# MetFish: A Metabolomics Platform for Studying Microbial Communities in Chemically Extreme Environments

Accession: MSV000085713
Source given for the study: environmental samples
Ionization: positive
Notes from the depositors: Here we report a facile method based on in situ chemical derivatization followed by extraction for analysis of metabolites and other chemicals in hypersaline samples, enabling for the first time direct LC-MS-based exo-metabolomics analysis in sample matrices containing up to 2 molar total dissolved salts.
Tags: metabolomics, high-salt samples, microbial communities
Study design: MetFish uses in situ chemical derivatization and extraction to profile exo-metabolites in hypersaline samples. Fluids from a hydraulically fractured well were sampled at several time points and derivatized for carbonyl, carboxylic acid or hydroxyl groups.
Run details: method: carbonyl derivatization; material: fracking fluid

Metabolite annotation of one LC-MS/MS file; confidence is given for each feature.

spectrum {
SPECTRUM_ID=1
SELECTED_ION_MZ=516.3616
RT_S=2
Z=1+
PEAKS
(170.0961; 277) C12H12N+;
(171.1042; 655);
(172.1111; 148);
(174.0913; 573);
(202.0860; 136) C12H12NO2+;
(203.0939; 169) C12H13NO2+•;
(218.0637; 90) C12H12NOS+;
(221.0505; 125) C11H11NO2S+•;
(236.0739; 999) C12H14NO2S+;
(516.3615; 352) precursor
}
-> The ion is C30H50N3O2S+. Likely class: Naphthalenes. Estimated probability 0.95.

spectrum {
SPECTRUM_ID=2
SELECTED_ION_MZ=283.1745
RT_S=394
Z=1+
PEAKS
(89.0602; 999) C4H9O2+ loss of C8H18O5;
(115.9576; 81);
(133.0860; 297) C6H13O3+ loss of C6H14O4;
(171.1044; 46);
(186.0913; 46);
(235.0660; 119);
(236.0724; 137);
(265.0877; 48)
}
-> The ion is C12H27O7+. May be an in-source fragment. Estimated probability 1.00.

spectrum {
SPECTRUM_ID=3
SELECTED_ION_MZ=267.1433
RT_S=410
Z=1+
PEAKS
(73.0290; 825) C3H5O2+ loss of C8H18O5;
(89.0602; 999) C4H9O2+ loss of C7H14O5;
(133.0860; 310) C6H13O3+ loss of C5H10O4;
(171.1042; 196);
(172.0756; 69);
(187.0991; 185);
(203.0937; 118);
(236.0738; 593);
(237.0773; 235);
(253.0217; 72)
}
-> Likely formula C11H22O7 ([M+H]+, ion C11H23O7+). Estimated probability 0.95.
Chance of each structure for C11H22O7 [M+H]+: 0.15 O=COCCOCCOCCOCCOCCO (in silico) | 0.85 something else

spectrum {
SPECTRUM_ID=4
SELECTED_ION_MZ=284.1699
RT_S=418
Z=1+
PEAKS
(73.0290; 490) C3H5O2+;
(89.0602; 999) C4H9O2+ loss of C7H17NO5;
(90.0636; 42);
(115.9576; 61);
(133.0860; 575) C6H13O3+ loss of C5H13NO4;
(177.1121; 72) C8H17O4+ loss of C3H9NO3;
(236.0738; 89);
(239.1487; 193)
}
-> Likely formula C11H22O7 ([M+NH4]+, ion C11H26NO7+). Estimated probability 0.93.
Chance of each structure for C11H22O7 [M+NH4]+: 0.21 O=COCCOCCOCCOCCOCCO (in silico) | 0.79 something else

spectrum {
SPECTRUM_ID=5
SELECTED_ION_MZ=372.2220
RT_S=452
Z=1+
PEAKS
(73.0290; 695) C3H5O2+;
(89.0602; 999) C4H9O2+;
(91.0578; 110);
(101.0601; 49) C5H9O2+;
(111.0443; 73) C6H7O2+;
(129.0547; 79) C6H9O3+;
(133.0859; 548) C6H13O3+;
(177.1122; 112) C8H17O4+ loss of C7H17NO5;
(285.0094; 49);
(286.0099; 84)
}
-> Likely formula C15H30O9 ([M+NH4]+, ion C15H34NO9+). Likely class: Carboxylic acids and derivatives. Estimated probability 0.96.
Chance of each structure for C15H30O9 [M+NH4]+: 0.22 O=COCCOCCOCCOCCOCCOCCOCCO (in silico) | 0.05 O=C(O)CCOCCOCCOCCOCCOCCOCCO | 0.73 something else

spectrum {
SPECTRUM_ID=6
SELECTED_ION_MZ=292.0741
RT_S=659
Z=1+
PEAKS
(156.0807; 394) C11H10N+ loss of C2H4N2O3S;
(160.0755; 119) C10H10NO+ loss of C3H4N2O2S;
(172.0754; 136) C11H10NO+ loss of C2H4N2O2S;
(184.0877; 205) C11H10N3+ loss of C2H4O3S;
(188.0705; 999) C11H10NO2+ loss of C2H4N2OS;
(198.0660; 79) C11H8N3O+ loss of C2H6O2S;
(213.0895; 845) C12H11N3O+•;
(277.0512; 982);
(278.0541; 85);
(292.0747; 950) precursor
}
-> Likely formula C13H13N3O3S ([M+H]+, ion C13H14N3O3S+). Estimated probability 0.92.

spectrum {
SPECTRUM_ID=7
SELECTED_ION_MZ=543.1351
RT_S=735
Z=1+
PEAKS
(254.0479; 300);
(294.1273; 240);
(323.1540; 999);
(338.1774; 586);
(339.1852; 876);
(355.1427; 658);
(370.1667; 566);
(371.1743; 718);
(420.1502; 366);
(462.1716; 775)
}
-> No confident match or formula.

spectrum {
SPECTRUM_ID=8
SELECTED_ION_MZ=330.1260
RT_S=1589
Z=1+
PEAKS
(170.0963; 999) C12H12N+ loss of C5H8N2O2S;
(171.1006; 88);
(174.0912; 443);
(186.0911; 60) C12H12NO+ loss of C5H8N2OS;
(202.0861; 126) C12H12NO2+ loss of C5H8N2S;
(234.0581; 243);
(250.1336; 73);
(251.1413; 431);
(266.1649; 158);
(330.1267; 285) precursor
}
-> Likely formula C17H19N3O2S ([M+H]+, ion C17H20N3O2S+). Likely class: Naphthalenes. Estimated probability 0.99.
Chance of each structure for C17H19N3O2S [M+H]+: 0.15 Cc1cc(C)n(S(=O)(=O)c2cccc3c(N(C)C)cccc23)n1 (in silico) | 0.85 something else

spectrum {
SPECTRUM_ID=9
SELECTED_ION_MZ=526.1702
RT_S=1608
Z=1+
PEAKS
(135.0804; 999) C9H11O+;
(167.9935; 490);
(173.0960; 289) C12H13O+;
(206.0091; 67);
(209.1171; 598) C12H17O3+;
(224.0196; 390);
(508.1613; 116) C28H30NO4S2+ loss of H2O;
(526.1713; 103) precursor
}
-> Likely formula C28H31NO5S2 ([M+H]+, ion C28H32NO5S2+). Estimated probability 0.97.
Chance of each structure for C28H31NO5S2 [M+H]+: 0.22 CC(C)(c1ccc(OCC(O)CO)cc1)c1ccc(OCC(O)CSc2nc3ccccc3s2)cc1 (in silico) | 0.78 something else

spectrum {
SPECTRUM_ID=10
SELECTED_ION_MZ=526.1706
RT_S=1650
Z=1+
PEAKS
(101.0965; 49) C6H13O+;
(135.0805; 999) C9H11O+;
(136.0838; 47);
(167.9936; 693);
(173.0960; 300) C12H13O+;
(206.0090; 64);
(209.1171; 572) C12H17O3+;
(224.0197; 458);
(508.1608; 100);
(526.1728; 82) precursor
}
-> Likely formula C28H31NO5S2 ([M+H]+, ion C28H32NO5S2+). Estimated probability 0.97.
Chance of each structure for C28H31NO5S2 [M+H]+: 0.22 CC(C)(c1ccc(OCC(O)CO)cc1)c1ccc(OCC(O)CSc2nc3ccccc3s2)cc1 (in silico) | 0.78 something else

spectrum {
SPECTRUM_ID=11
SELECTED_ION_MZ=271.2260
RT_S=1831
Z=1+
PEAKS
(57.0705; 512) C4H9+;
(69.0705; 962) C5H9+;
(71.0862; 643) C5H11+;
(81.0704; 738) C6H9+ loss of C10H22O3;
(83.0861; 810) C6H11+ loss of C10H20O3;
(85.0653; 788) C5H9O+ loss of C11H22O2;
(95.0860; 999) C7H11+ loss of C9H20O3;
(97.1016; 776) C7H13+ loss of C9H18O3;
(99.0809; 871) C6H11O+ loss of C10H20O2;
(109.1016; 745) C8H13+ loss of C8H18O3
}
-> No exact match. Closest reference: FA 18:2;O ([M+H]+ 297.2424), shifted by -26.0157 (-C2H2). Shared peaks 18, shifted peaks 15. Likely C16H30O3, observed as [M+H]+. Most simply C2H2 fewer, position undetermined. The formula is firmer than the structure.

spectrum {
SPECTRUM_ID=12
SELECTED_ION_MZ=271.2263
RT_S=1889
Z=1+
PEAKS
(57.0706; 999) C4H9+;
(69.0705; 483) C5H9+;
(81.0704; 449) C6H9+ loss of C10H22O3;
(83.0860; 369) C6H11+ loss of C10H20O3;
(85.1016; 211) C6H13+ loss of C10H18O3;
(95.0859; 576) C7H11+ loss of C9H20O3;
(97.1017; 286) C7H13+ loss of C9H18O3;
(109.1015; 574) C8H13+ loss of C8H18O3;
(123.1170; 255) C9H15+ loss of C7H16O3;
(127.1119; 786) C8H15O+ loss of C8H16O2
}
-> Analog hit: 9,10-Dihydroxystearic acid | CCCCCCCCC(O)C(O)CCCCCCCC(=O)O | [M+H-H2O]+ | delta -28.0313 | -C2H4. 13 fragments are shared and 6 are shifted. Ion formula C16H31O3+. The scaffold is a hypothesis.

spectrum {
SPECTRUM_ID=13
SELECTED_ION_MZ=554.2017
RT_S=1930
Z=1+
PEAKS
(103.0756; 214) C5H11O2+;
(135.0804; 999) C9H11O+;
(167.9935; 547);
(173.0960; 271) C12H13O+;
(191.1063; 43);
(206.0091; 70);
(224.0196; 649);
(237.1482; 324);
(536.1930; 95) C30H34NO4S2+ loss of H2O;
(554.2026; 67) precursor
}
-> Likely formula C30H35NO5S2 ([M+H]+, ion C30H36NO5S2+). Estimated probability 0.98.
Chance of each structure for C30H35NO5S2 [M+H]+: 0.22 CCOCC(O)COc1ccc(C(C)(C)c2ccc(OCC(O)CSc3nc4ccccc4s3)cc2)cc1 (in silico) | 0.78 something else

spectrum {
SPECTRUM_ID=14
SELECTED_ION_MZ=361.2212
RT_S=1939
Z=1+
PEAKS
(129.0183; 999) C5H5O4+;
(139.0025; 55);
(157.0130; 55) C6H5O5+;
(171.1044; 55);
(185.0808; 276) C9H13O4+ loss of C9H20O3;
(236.0739; 117)
}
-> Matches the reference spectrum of Tributyl citrate. Formula C18H32O7, ion [M+H]+, structure CCCCOC(=O)CC(O)(CC(=O)OCCCC)C(=O)OCCCC. A positional isomer or stereoisomer could give the same spectrum. Class: Organic acids and derivatives / Carboxylic acids and derivatives.

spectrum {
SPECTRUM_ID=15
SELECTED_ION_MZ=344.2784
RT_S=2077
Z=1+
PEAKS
(57.0706; 92) C4H9+;
(70.0657; 82) C4H8N+;
(73.0290; 403) C3H5O2+;
(88.0761; 320) C4H10NO+;
(116.0707; 999) C5H10NO2+;
(134.0811; 926) C5H12NO3+;
(255.2314; 360);
(298.2735; 869);
(299.2771; 91);
(326.2689; 152) C19H36NO3+ loss of H2O
}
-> The ion is C19H38NO4+. Estimated probability 1.00.

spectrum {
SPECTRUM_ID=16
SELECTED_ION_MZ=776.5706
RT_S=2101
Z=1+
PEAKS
(57.0706; 308) C4H9+;
(71.0861; 232) C5H11+;
(73.0652; 122) C4H9O+;
(85.1016; 184) C6H13+;
(87.0447; 110) C4H7O2+;
(89.0601; 999) C4H9O2+;
(117.0912; 68) C6H13O2+;
(133.0858; 303) C6H13O3+;
(177.1118; 66) C8H17O4+
}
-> Likely formula C38H78O14 ([M+NH4]+, ion C38H82NO14+). Likely class: Organooxygen compounds. Estimated probability 0.93.
Chance of each structure for C38H78O14 [M+NH4]+: 0.30 CCCCCCCCCCCCOCCOCCOCCOCCOCCOCCOCCOCCOCCOCCOCCOCCOCCO | 0.70 something else

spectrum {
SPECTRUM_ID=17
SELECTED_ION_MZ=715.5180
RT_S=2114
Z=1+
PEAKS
(57.0706; 310) C4H9+;
(71.0861; 264) C5H11+;
(73.0654; 98) C4H9O+;
(85.1017; 173) C6H13+;
(87.0445; 110) C4H7O2+;
(89.0602; 999) C4H9O2+;
(117.0913; 62) C6H13O2+;
(133.0859; 227) C6H13O3+
}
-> The ion is C36H75O13+. Likely class: Organooxygen compounds. Estimated probability 0.97.

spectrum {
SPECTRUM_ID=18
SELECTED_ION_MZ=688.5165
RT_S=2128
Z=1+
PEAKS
(57.0706; 270) C4H9+;
(71.0861; 253) C5H11+;
(73.0654; 91) C4H9O+;
(85.1017; 174) C6H13+;
(87.0444; 106) C4H7O2+;
(89.0601; 999) C4H9O2+;
(117.0911; 53) C6H13O2+;
(133.0858; 291) C6H13O3+;
(177.1120; 57) C8H17O4+
}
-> Likely formula C34H70O12 ([M+NH4]+, ion C34H74NO12+). Estimated probability 0.96.
Chance of each structure for C34H70O12 [M+NH4]+: 0.30 CCCCCCCCCCCCOCCOCCOCCOCCOCCOCCOCCOCCOCCOCCOCCO | 0.70 something else

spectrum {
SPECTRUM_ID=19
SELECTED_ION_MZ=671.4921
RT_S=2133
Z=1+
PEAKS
(57.0706; 304) C4H9+;
(71.0862; 246) C5H11+;
(73.0654; 90) C4H9O+;
(85.1017; 187) C6H13+;
(87.0446; 108) C4H7O2+;
(89.0601; 999) C4H9O2+;
(117.0912; 48) C6H13O2+;
(133.0859; 236) C6H13O3+;
(167.9935; 72);
(220.9347; 70)
}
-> The ion is C34H71O12+. Likely class: Organooxygen compounds. Estimated probability 0.96.

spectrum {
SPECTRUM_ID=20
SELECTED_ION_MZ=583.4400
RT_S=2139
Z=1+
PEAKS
(57.0706; 296) C4H9+;
(71.0861; 280) C5H11+;
(73.0654; 96) C4H9O+;
(85.1016; 210) C6H13+;
(87.0445; 63) C4H7O2+;
(89.0601; 999) C4H9O2+;
(117.0913; 42) C6H13O2+;
(133.0859; 267) C6H13O3+
}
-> [M+H]+ of C30H62O10: Polidocanol, CCCCCCCCCCCCOCCOCCOCCOCCOCCOCCOCCOCCOCCO, or an isomer much like it. Likely class: Organooxygen compounds. Estimated probability 0.98.
Chance of each structure for C30H62O10 [M+H]+: 0.43 Polidocanol, CCCCCCCCCCCCOCCOCCOCCOCCOCCOCCOCCOCCOCCO | 0.57 something else

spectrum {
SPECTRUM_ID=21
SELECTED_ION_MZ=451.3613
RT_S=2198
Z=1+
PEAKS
(57.0706; 298) C4H9+;
(71.0862; 301) C5H11+;
(73.0654; 51) C4H9O+;
(85.1017; 187) C6H13+;
(89.0602; 999);
(133.0859; 231)
}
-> The ion is C24H51O7+. Estimated probability 1.00.

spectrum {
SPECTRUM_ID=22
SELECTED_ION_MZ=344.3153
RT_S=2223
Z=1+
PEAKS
(70.0658; 84) C4H8N+;
(88.0761; 572) C4H10NO+;
(106.0865; 999) C4H12NO2+;
(283.2629; 241)
}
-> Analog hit: Lauryl diethanolamide | CCCCCCCCCCCC(=O)N(CCO)CCO | [M+H]+ | delta +56.0626 | +C4H8. 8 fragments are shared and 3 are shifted. Formula C20H41NO3, [M+H]+. Suggests C4H8 more (longer chain).

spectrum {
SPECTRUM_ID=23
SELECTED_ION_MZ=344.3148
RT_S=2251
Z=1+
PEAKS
(70.0657; 82) C4H8N+;
(88.0761; 596) C4H10NO+;
(106.0865; 999) C4H12NO2+;
(283.2627; 244)
}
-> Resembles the [M+H]+ spectrum of Lauryl diethanolamide (CCCCCCCCCCCC(=O)N(CCO)CCO, m/z 288.2533); the precursor differs by +C4H8. 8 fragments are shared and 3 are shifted. Formula C20H41NO3, [M+H]+. Probably C4H8 more (longer chain); the site is not known.

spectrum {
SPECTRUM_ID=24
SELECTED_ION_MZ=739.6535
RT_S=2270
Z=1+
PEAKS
(70.0657; 49) C4H8N+;
(88.0761; 465) C4H10NO+;
(106.0865; 999) C4H12NO2+;
(309.2783; 164);
(370.3311; 155)
}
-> The ion is C44H87N2O6+. Estimated probability 1.00.

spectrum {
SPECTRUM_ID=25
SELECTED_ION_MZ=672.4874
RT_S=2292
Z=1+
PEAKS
(57.0707; 222) C4H9+;
(71.0861; 199) C5H11+;
(73.0290; 999) C3H5O2+;
(73.0654; 79) C4H9O+;
(85.1016; 158) C6H13+;
(89.0602; 476) C4H9O2+;
(133.0860; 125) C6H13O3+
}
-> Likely formula C33H66O12 ([M+NH4]+, ion C33H70NO12+). Estimated probability 0.94.

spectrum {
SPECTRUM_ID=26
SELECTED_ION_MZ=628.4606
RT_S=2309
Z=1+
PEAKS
(57.0706; 245) C4H9+;
(71.0862; 235) C5H11+;
(73.0290; 999) C3H5O2+;
(73.0654; 64) C4H9O+;
(85.1017; 189) C6H13+;
(89.0601; 565) C4H9O2+;
(117.0912; 44) C6H13O2+;
(133.0859; 192) C6H13O3+;
(177.1120; 45) C8H17O4+
}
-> Likely formula C31H62O11 ([M+NH4]+, ion C31H66NO11+). Estimated probability 0.98.

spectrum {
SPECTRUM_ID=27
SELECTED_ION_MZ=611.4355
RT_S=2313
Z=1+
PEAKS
(57.0706; 279) C4H9+;
(71.0862; 262) C5H11+;
(73.0290; 999) C3H5O2+;
(73.0653; 76) C4H9O+;
(85.1017; 195) C6H13+;
(87.0445; 50) C4H7O2+;
(89.0601; 623) C4H9O2+;
(117.0912; 44) C6H13O2+;
(133.0859; 131) C6H13O3+
}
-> The ion is C31H63O11+. Estimated probability 0.95.

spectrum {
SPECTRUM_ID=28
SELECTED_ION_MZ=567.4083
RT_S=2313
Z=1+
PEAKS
(57.0706; 351) C4H9+;
(71.0862; 327) C5H11+;
(73.0290; 999) C3H5O2+;
(73.0654; 85) C4H9O+;
(85.1017; 241) C6H13+;
(87.0445; 45) C4H7O2+;
(89.0601; 837) C4H9O2+;
(133.0860; 206) C6H13O3+;
(177.1121; 41) C8H17O4+;
(268.0457; 57)
}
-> The ion is C29H59O10+. Estimated probability 0.96.

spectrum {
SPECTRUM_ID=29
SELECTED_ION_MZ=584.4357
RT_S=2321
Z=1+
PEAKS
(57.0706; 302) C4H9+;
(71.0861; 282) C5H11+;
(73.0290; 999) C3H5O2+;
(73.0653; 70) C4H9O+;
(85.1016; 207) C6H13+;
(89.0601; 671) C4H9O2+;
(117.0912; 41) C6H13O2+;
(133.0859; 199) C6H13O3+
}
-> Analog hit: Polidocanol | CCCCCCCCCCCCOCCOCCOCCOCCOCCOCCOCCOCCOCCO | [M+NH4]+ | delta -16.0313 | -CH4. 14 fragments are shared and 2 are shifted. Formula C29H58O10, [M+NH4]+. The scaffold is a hypothesis.

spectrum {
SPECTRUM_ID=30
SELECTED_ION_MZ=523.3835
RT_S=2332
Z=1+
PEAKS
(57.0706; 404) C4H9+;
(71.0862; 362) C5H11+;
(73.0290; 962) C3H5O2+;
(73.0654; 81) C4H9O+;
(85.1017; 264) C6H13+;
(89.0602; 999) C4H9O2+;
(133.0859; 249) C6H13O3+
}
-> The ion is C27H55O9+. Estimated probability 0.96.

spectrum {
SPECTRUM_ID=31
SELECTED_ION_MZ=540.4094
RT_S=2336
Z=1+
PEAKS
(57.0706; 355) C4H9+;
(71.0861; 346) C5H11+;
(73.0290; 969) C3H5O2+;
(73.0654; 85) C4H9O+;
(85.1017; 264) C6H13+;
(89.0601; 999) C4H9O2+;
(97.1016; 45) C7H13+;
(117.0912; 55) C6H13O2+;
(133.0859; 356) C6H13O3+;
(177.1120; 82) C8H17O4+
}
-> Likely formula C27H54O9 ([M+NH4]+, ion C27H58NO9+). Estimated probability 0.98.
Chance of each structure for C27H54O9 [M+NH4]+: 0.18 CCCCCCCCCCCCOCCOCCOCCOCCOCCOCCOCCOC=O (in silico) | 0.82 something else

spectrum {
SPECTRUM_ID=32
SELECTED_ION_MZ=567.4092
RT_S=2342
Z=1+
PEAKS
(57.0706; 330) C4H9+;
(71.0861; 303) C5H11+;
(73.0290; 999) C3H5O2+;
(73.0653; 94) C4H9O+;
(85.1017; 218) C6H13+;
(87.0445; 43) C4H7O2+;
(89.0601; 779) C4H9O2+;
(117.0911; 46) C6H13O2+;
(133.0859; 185) C6H13O3+
}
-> The ion is C29H59O10+. Estimated probability 0.96.

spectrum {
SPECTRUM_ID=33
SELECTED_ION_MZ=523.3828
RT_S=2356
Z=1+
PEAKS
(57.0706; 384) C4H9+;
(71.0862; 372) C5H11+;
(73.0290; 931) C3H5O2+;
(73.0653; 87) C4H9O+;
(85.1017; 270) C6H13+;
(87.0444; 40) C4H7O2+;
(89.0602; 999) C4H9O2+;
(133.0859; 245) C6H13O3+
}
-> The ion is C27H55O9+. Estimated probability 0.96.

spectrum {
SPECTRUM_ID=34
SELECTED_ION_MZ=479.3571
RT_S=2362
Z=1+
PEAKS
(57.0706; 384) C4H9+;
(71.0862; 347) C5H11+;
(73.0290; 757) C3H5O2+;
(73.0653; 62) C4H9O+;
(85.1017; 255) C6H13+;
(89.0601; 999) C4H9O2+;
(133.0859; 242) C6H13O3+
}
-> The ion is C25H51O8+. Estimated probability 0.96.

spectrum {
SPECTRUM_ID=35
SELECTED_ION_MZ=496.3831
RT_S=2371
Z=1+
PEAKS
(57.0706; 331) C4H9+;
(71.0862; 330) C5H11+;
(73.0290; 708) C3H5O2+;
(73.0655; 70) C4H9O+;
(85.1017; 249) C6H13+;
(89.0602; 999) C4H9O2+;
(133.0860; 353) C6H13O3+;
(177.1120; 68) C8H17O4+
}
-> Likely formula C25H50O8 ([M+NH4]+, ion C25H54NO8+). Likely class: Carboxylic acids and derivatives. Estimated probability 0.92.
Chance of each structure for C25H50O8 [M+NH4]+: 0.18 CCCCCCCCCCCCOCCOCCOCCOCCOCCOCCOC=O (in silico) | 0.82 something else

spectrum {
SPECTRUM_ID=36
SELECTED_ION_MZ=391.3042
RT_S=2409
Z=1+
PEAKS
(57.0707; 483) C4H9+;
(71.0862; 396) C5H11+;
(73.0290; 915) C3H5O2+;
(85.1017; 223) C6H13+;
(89.0602; 999);
(133.0861; 255);
(149.0233; 220);
(214.9853; 65);
(229.0018; 137)
}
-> Likely formula C21H42O6 ([M+H]+, ion C21H43O6+). Estimated probability 0.98.
Chance of each structure: 0.29 2-[2-[2-(2-dodecoxyethoxy)ethoxy]ethoxy]ethyl formate, CCCCCCCCCCCCOCCOCCOCCOCCOC=O as [M+H]+ | 0.04 CCCCCCCCCOCCOCCOCCOCCOCCOCCO as [M+H-H2O]+ | 0.67 something else

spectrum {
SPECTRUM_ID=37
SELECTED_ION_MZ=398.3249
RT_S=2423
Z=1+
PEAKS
(70.0657; 73) C4H8N+;
(73.0290; 412) C3H5O2+;
(83.0861; 61) C6H11+;
(88.0761; 300) C4H10NO+;
(116.0708; 988) C5H10NO2+;
(134.0812; 999) C5H12NO3+;
(309.2784; 293);
(352.3209; 811);
(353.3237; 93);
(380.3154; 159)
}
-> The ion is C23H44NO4+. Estimated probability 1.00.

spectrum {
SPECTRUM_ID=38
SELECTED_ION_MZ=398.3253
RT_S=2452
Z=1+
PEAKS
(69.0705; 65) C5H9+;
(70.0657; 70) C4H8N+;
(73.0290; 437) C3H5O2+;
(88.0761; 293) C4H10NO+;
(116.0708; 999) C5H10NO2+;
(134.0812; 962) C5H12NO3+;
(309.2785; 240);
(352.3207; 697);
(353.3239; 72);
(380.3153; 135)
}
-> The ion is C23H44NO4+. Likely class: Fatty Acyls. Estimated probability 1.00.
